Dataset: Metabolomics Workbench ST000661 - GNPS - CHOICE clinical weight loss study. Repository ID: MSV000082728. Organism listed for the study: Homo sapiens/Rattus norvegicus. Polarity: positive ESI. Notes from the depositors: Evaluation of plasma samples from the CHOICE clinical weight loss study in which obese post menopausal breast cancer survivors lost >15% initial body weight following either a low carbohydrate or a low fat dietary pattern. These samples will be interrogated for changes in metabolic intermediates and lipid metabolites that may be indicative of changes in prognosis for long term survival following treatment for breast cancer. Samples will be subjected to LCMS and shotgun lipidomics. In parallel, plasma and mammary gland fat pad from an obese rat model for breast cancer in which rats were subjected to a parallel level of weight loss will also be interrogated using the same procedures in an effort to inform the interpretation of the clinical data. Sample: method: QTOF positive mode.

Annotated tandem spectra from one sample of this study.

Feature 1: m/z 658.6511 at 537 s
strong (>30%): 658.648 [C44H84NO2+ precursor]
medium (5-30%): 262.253 [C18H32N+] 264.268 [C18H34N+] 290.284 [C20H36N+] 640.644 [C44H82NO+]
weak (<5%): 133.102 [C10H13+] 177.092 [C11H13O2+] 250.250 252.271 278.281 280.266 282.277 292.302 308.298 376.261 383.315 396.418 [C26H54NO+] 412.361 429.375 553.495 628.633 640.499
ID: Fragments are those of a ceramide. Mass fits Cer 44:2;O2, C44H85NO3, as [M+H-H2O]+.

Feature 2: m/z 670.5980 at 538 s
strong (>30%): 383.316 [C23H43O4+] 397.331 [C24H45O4+] 565.518 [C36H69O4+] 670.597 [C40H80NO6+ precursor]
medium (5-30%): 369.302 [C22H41O4+] 411.350 523.470 [C33H63O4+] 537.488 [C34H65O4+] 551.502 [C35H67O4+]
weak (<5%): 425.363 467.412 481.425 [C30H57O4+] 509.461
ID: Lipid: TG 37:0 (C40H76O6, [M+NH4]+).

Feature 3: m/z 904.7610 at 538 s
strong (>30%): 575.503 [C37H67O4+] 589.482 [C37H65O5+] 613.482 851.713 [C55H95O6+] 853.728 869.723 [C55H97O7+] 904.760 [C55H102NO8+ precursor]
medium (5-30%): 261.221 [C18H29O+] 277.217 [C18H29O2+] 313.274 [C19H37O3+] 573.488 [C37H65O4+] 577.517 [C37H69O4+] 587.467 [C37H63O5+] 595.471 597.487 605.478 [C37H65O6+] 615.498 [C39H67O5+] 631.493 [C39H67O6+] 729.602 [C46H81O6+] 769.634 835.719 886.750 [C55H100NO7+]
ID: Ion formula C55H102NO8+; adduct and structure open. Likely class: Glycerolipids. (p = 0.92)
